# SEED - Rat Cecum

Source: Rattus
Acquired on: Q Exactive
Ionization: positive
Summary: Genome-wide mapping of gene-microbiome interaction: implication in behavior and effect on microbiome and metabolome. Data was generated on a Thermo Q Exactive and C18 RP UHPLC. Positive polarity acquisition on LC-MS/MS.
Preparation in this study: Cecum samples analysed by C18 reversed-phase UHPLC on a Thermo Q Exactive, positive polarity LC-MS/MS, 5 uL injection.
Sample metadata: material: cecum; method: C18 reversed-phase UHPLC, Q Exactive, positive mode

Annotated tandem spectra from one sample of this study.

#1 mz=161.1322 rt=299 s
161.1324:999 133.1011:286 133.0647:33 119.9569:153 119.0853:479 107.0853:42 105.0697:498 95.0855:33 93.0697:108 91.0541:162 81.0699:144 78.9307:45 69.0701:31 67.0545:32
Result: The ion is C12H17+. Estimated probability 0.99.
Assigned peaks: m/z 67.0545 C5H7+; m/z 69.0701 C5H9+; m/z 81.0699 C6H9+; m/z 91.0541 C7H7+; m/z 93.0697 C7H9+; m/z 95.0855 C7H11+; m/z 105.0697 C8H9+; m/z 107.0853 C8H11+; m/z 119.0853 C9H11+; m/z 133.1011 C10H13+; m/z 161.1324 C12H17+ precursor

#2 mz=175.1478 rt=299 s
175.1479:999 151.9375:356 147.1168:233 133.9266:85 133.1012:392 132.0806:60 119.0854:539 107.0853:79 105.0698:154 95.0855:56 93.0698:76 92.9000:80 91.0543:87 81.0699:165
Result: The ion is C13H19+. Estimated probability 1.00.
Assigned peaks: m/z 81.0699 C6H9+; m/z 91.0543 C7H7+; m/z 93.0698 C7H9+; m/z 95.0855 C7H11+; m/z 105.0698 C8H9+; m/z 107.0853 C8H11+; m/z 119.0854 C9H11+; m/z 133.1012 C10H13+; m/z 147.1168 C11H15+; m/z 175.1479 C13H19+ precursor

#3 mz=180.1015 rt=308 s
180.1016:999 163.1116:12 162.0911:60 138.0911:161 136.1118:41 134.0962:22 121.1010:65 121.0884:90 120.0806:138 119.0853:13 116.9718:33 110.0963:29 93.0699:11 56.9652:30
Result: The ion is C10H14NO2+. Estimated probability 0.99.
Assigned peaks: m/z 93.0699 C7H9+; m/z 110.0963 C7H12N+; m/z 119.0853 C9H11+; m/z 120.0806 C8H10N+; m/z 121.0884 C8H11N+•; m/z 121.1010 C9H13+; m/z 134.0962 C9H12N+; m/z 136.1118 C9H14N+; m/z 138.0911 C8H12NO+; m/z 162.0911 C10H12NO+; m/z 180.1016 C10H14NO2+ precursor

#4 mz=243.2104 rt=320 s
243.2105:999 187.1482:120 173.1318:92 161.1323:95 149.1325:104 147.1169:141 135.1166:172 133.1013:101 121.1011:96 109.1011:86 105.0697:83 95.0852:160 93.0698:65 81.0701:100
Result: The ion is C18H27+. Estimated probability 1.00.
Assigned peaks: m/z 81.0701 C6H9+; m/z 93.0698 C7H9+; m/z 95.0852 C7H11+; m/z 105.0697 C8H9+; m/z 109.1011 C8H13+; m/z 121.1011 C9H13+; m/z 133.1013 C10H13+; m/z 135.1166 C10H15+; m/z 147.1169 C11H15+; m/z 149.1325 C11H17+; m/z 161.1323 C12H17+; m/z 173.1318 C13H17+; m/z 187.1482 C14H19+; m/z 243.2105 C18H27+ precursor

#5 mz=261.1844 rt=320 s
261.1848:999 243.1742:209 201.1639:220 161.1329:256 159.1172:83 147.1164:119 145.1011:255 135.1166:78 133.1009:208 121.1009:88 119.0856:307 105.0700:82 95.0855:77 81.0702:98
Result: The ion is C17H25O2+. Estimated probability 1.00.
Assigned peaks: m/z 81.0702 C6H9+; m/z 95.0855 C7H11+; m/z 105.0700 C8H9+; m/z 119.0856 C9H11+; m/z 121.1009 C9H13+; m/z 133.1009 C10H13+; m/z 135.1166 C10H15+; m/z 145.1011 C11H13+; m/z 147.1164 C11H15+; m/z 159.1172 C12H15+; m/z 161.1329 C12H17+; m/z 201.1639 C15H21+; m/z 243.1742 C17H23O+; m/z 261.1848 C17H25O2+ precursor

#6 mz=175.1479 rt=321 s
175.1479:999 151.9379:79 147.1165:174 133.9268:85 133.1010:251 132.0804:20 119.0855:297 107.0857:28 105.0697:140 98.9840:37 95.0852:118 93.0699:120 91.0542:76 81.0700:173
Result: The ion is C13H19+. Estimated probability 1.00.
Assigned peaks: m/z 81.0700 C6H9+; m/z 91.0542 C7H7+; m/z 93.0699 C7H9+; m/z 95.0852 C7H11+; m/z 105.0697 C8H9+; m/z 107.0857 C8H11+; m/z 119.0855 C9H11+; m/z 133.1010 C10H13+; m/z 147.1165 C11H15+; m/z 175.1479 C13H19+ precursor

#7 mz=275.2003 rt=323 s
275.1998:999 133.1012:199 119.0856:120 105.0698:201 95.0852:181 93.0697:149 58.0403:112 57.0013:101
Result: The ion is C18H27O2+. Estimated probability 0.98.
Chance of each structure for C18H26O2 [M+H]+: Cc1cc(C)c(CC2CC(C)CCC2C(=O)O)c(C)c1 0.09; Cc1cc(C)c(CC(=O)C2(O)CCC(C)CC2)c(C)c1 0.03; not listed 0.88
Assigned peaks: m/z 93.0697 C7H9+; m/z 95.0852 C7H11+; m/z 105.0698 C8H9+; m/z 119.0856 C9H11+; m/z 133.1012 C10H13+; m/z 275.1998 C18H27O2+ precursor

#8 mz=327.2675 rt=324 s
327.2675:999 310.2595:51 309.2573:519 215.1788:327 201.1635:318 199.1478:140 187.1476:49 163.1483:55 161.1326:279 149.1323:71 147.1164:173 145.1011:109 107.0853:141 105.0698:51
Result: The ion is C23H35O+. Class: Steroids and steroid derivatives. Estimated probability 1.00.
Chance of each structure for C23H34O [M+H]+: C=C1C=CCC23CCC4C(CCC5CC(O)CCC54C)C2CCC13 0.07; C#CC(C)C1CCC2C3CC=C4CC(O)CCC4(C)C3CCC12C 0.06; CC1CC(O)CC2CCC3=C4CCC5CCCCC5C4=CCC3C12 0.03; not listed 0.84
Assigned peaks: m/z 105.0698 C8H9+; m/z 107.0853 C8H11+; m/z 145.1011 C11H13+; m/z 147.1164 C11H15+; m/z 149.1323 C11H17+; m/z 161.1326 C12H17+; m/z 163.1483 C12H19+; m/z 187.1476 C14H19+; m/z 199.1478 C15H19+; m/z 201.1635 C15H21+; m/z 215.1788 C16H23+; m/z 309.2573 C23H33+; m/z 327.2675 C23H35O+ precursor

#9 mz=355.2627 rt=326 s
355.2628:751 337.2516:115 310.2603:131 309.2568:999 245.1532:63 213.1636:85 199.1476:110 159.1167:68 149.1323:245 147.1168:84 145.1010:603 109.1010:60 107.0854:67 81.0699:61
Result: The ion is C24H35O2+. Class: Steroids and steroid derivatives. Estimated probability 1.00.
Assigned peaks: m/z 81.0699 C6H9+; m/z 107.0854 C8H11+; m/z 109.1010 C8H13+; m/z 145.1010 C11H13+; m/z 147.1168 C11H15+; m/z 149.1323 C11H17+; m/z 159.1167 C12H15+; m/z 199.1476 C15H19+; m/z 213.1636 C16H21+; m/z 245.1532 C16H21O2+; m/z 309.2568 C23H33+; m/z 337.2516 C24H33O+; m/z 355.2628 C24H35O2+ precursor

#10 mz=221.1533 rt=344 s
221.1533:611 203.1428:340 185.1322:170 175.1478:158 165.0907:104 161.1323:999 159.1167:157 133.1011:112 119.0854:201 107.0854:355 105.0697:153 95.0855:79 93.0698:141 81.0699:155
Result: The ion is C14H21O2+. Estimated probability 1.00.
Assigned peaks: m/z 81.0699 C6H9+; m/z 93.0698 C7H9+; m/z 95.0855 C7H11+; m/z 105.0697 C8H9+; m/z 107.0854 C8H11+; m/z 119.0854 C9H11+; m/z 133.1011 C10H13+; m/z 159.1167 C12H15+; m/z 161.1323 C12H17+; m/z 165.0907 C10H13O2+; m/z 175.1478 C13H19+; m/z 185.1322 C14H17+; m/z 203.1428 C14H19O+; m/z 221.1533 C14H21O2+ precursor

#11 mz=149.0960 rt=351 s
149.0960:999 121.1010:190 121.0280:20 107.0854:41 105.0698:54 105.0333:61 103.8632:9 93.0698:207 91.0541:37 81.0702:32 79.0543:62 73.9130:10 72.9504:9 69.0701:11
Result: The ion is C10H13O+. Estimated probability 1.00.
Assigned peaks: m/z 69.0701 C5H9+; m/z 79.0543 C6H7+; m/z 81.0702 C6H9+; m/z 91.0541 C7H7+; m/z 93.0698 C7H9+; m/z 105.0333 C7H5O+; m/z 105.0698 C8H9+; m/z 107.0854 C8H11+; m/z 121.1010 C9H13+; m/z 149.0960 C10H13O+ precursor

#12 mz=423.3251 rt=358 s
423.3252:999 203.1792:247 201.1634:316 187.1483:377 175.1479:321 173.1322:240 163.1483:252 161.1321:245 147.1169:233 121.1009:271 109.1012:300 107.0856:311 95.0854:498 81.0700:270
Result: The ion is C29H43O2+. Estimated probability 1.00.
Assigned peaks: m/z 81.0700 C6H9+; m/z 95.0854 C7H11+; m/z 107.0856 C8H11+; m/z 109.1012 C8H13+; m/z 121.1009 C9H13+; m/z 147.1169 C11H15+; m/z 161.1321 C12H17+; m/z 163.1483 C12H19+; m/z 173.1322 C13H17+; m/z 175.1479 C13H19+; m/z 187.1483 C14H19+; m/z 201.1634 C15H21+; m/z 203.1792 C15H23+; m/z 423.3252 C29H43O2+ precursor

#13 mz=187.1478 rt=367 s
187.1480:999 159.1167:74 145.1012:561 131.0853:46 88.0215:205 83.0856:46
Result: The ion is C14H19+. Estimated probability 1.00.
Assigned peaks: m/z 83.0856 C6H11+; m/z 131.0853 C10H11+; m/z 145.1012 C11H13+; m/z 159.1167 C12H15+; m/z 187.1480 C14H19+ precursor

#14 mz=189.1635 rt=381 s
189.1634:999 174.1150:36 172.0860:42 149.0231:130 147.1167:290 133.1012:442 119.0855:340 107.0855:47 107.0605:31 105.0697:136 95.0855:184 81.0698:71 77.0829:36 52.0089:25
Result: The ion is C14H21+. Estimated probability 1.00.
Assigned peaks: m/z 81.0698 C6H9+; m/z 95.0855 C7H11+; m/z 105.0697 C8H9+; m/z 107.0855 C8H11+; m/z 119.0855 C9H11+; m/z 133.1012 C10H13+; m/z 147.1167 C11H15+; m/z 189.1634 C14H21+ precursor

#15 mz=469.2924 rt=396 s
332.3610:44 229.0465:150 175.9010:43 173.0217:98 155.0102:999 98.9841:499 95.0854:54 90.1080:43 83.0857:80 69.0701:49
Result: Lipid LPG O-16:1 (C22H45O8P, [M+H]+); chains and positions are not fixed. Estimated probability 0.91.
Assigned peaks: m/z 69.0701 C5H9+; m/z 83.0857 C6H11+; m/z 95.0854 C7H11+; m/z 98.9841 H4O4P+; m/z 155.0102 C3H8O5P+; m/z 173.0217 C3H10O6P+; m/z 229.0465 C6H14O7P+

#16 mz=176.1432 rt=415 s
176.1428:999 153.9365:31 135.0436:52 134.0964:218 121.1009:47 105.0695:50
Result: The ion is C12H18N+. Estimated probability 0.99.
Assigned peaks: m/z 105.0695 C8H9+; m/z 121.1009 C9H13+; m/z 134.0964 C9H12N+; m/z 176.1428 C12H18N+ precursor

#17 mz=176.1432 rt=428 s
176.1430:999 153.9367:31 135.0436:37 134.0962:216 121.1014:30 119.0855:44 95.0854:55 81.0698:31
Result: The ion is C12H18N+. Estimated probability 0.99.
Assigned peaks: m/z 81.0698 C6H9+; m/z 95.0854 C7H11+; m/z 119.0855 C9H11+; m/z 121.1014 C9H13+; m/z 134.0962 C9H12N+; m/z 176.1430 C12H18N+ precursor

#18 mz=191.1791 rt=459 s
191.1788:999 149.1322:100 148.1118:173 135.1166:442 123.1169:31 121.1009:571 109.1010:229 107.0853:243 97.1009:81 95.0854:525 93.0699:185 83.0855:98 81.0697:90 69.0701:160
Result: The ion is C14H23+. Estimated probability 1.00.
Assigned peaks: m/z 69.0701 C5H9+; m/z 81.0697 C6H9+; m/z 83.0855 C6H11+; m/z 93.0699 C7H9+; m/z 95.0854 C7H11+; m/z 97.1009 C7H13+; m/z 107.0853 C8H11+; m/z 109.1010 C8H13+; m/z 121.1009 C9H13+; m/z 123.1169 C9H15+; m/z 135.1166 C10H15+; m/z 149.1322 C11H17+; m/z 191.1788 C14H23+ precursor

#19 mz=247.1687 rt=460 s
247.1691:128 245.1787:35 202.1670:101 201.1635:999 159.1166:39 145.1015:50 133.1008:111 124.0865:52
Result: The ion is C16H23O2+. Estimated probability 1.00.
Assigned peaks: m/z 133.1008 C10H13+; m/z 145.1015 C11H13+; m/z 201.1635 C15H21+; m/z 247.1691 C16H23O2+ precursor

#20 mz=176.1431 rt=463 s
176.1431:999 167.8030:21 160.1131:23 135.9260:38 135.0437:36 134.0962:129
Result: The ion is C12H18N+. Estimated probability 0.98.
Assigned peaks: m/z 134.0962 C9H12N+; m/z 176.1431 C12H18N+ precursor

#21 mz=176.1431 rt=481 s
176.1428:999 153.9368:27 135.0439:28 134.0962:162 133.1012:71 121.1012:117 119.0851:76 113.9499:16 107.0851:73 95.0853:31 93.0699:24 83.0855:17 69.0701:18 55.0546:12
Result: The ion is C12H18N+. Estimated probability 0.99.
Assigned peaks: m/z 55.0546 C4H7+; m/z 69.0701 C5H9+; m/z 83.0855 C6H11+; m/z 93.0699 C7H9+; m/z 95.0853 C7H11+; m/z 107.0851 C8H11+; m/z 119.0851 C9H11+; m/z 121.1012 C9H13+; m/z 133.1012 C10H13+; m/z 134.0962 C9H12N+; m/z 176.1428 C12H18N+ precursor

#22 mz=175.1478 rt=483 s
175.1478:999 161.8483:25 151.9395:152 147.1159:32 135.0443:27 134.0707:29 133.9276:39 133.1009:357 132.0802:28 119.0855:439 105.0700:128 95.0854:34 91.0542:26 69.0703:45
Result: The ion is C13H19+. Estimated probability 1.00.
Chance of each structure for C13H20O [M+H-H2O]+: 2,5,5-trimethyl-1,3,6,7-tetrahydronaphthalen-2-ol, CC1(O)CC=C2C(=CCCC2(C)C)C1 0.12; CC1=CC2=CC(O)CC(C)(C)C2CC1 (in silico) 0.03; not listed 0.85
Assigned peaks: m/z 69.0703 C5H9+; m/z 91.0542 C7H7+; m/z 95.0854 C7H11+; m/z 105.0700 C8H9+; m/z 119.0855 C9H11+; m/z 133.1009 C10H13+; m/z 147.1159 C11H15+; m/z 175.1478 C13H19+ precursor

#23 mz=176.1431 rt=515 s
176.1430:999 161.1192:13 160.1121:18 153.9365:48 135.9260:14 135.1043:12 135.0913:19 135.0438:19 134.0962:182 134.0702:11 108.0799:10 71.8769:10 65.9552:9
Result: The ion is C12H18N+. Estimated probability 1.00.
Assigned peaks: m/z 108.0799 C7H10N+; m/z 134.0962 C9H12N+; m/z 160.1121 C11H14N+; m/z 176.1430 C12H18N+ precursor

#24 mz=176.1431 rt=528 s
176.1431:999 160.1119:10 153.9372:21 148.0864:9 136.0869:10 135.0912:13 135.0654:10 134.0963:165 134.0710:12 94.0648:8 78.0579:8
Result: The ion is C12H18N+. Estimated probability 1.00.
Assigned peaks: m/z 94.0648 C6H8N+; m/z 134.0963 C9H12N+; m/z 160.1119 C11H14N+; m/z 176.1431 C12H18N+ precursor

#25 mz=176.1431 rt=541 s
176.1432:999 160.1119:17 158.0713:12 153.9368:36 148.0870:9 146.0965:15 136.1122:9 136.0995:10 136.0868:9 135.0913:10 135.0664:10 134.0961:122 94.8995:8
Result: The ion is C12H18N+. Estimated probability 1.00.
Assigned peaks: m/z 134.0961 C9H12N+; m/z 136.1122 C9H14N+; m/z 146.0965 C10H12N+; m/z 160.1119 C11H14N+; m/z 176.1432 C12H18N+ precursor

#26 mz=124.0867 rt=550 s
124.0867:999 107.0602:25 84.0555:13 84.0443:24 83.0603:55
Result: The ion is C6H10N3+. Estimated probability 1.00.
Assigned peaks: m/z 83.0603 C4H7N2+; m/z 84.0555 C3H6N3+; m/z 107.0602 C6H7N2+; m/z 124.0867 C6H10N3+ precursor

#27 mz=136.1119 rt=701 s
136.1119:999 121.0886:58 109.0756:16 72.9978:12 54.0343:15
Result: The ion is C9H14N+. Estimated probability 1.00.
Assigned peaks: m/z 54.0343 C3H4N+; m/z 121.0886 C8H11N+•; m/z 136.1119 C9H14N+ precursor
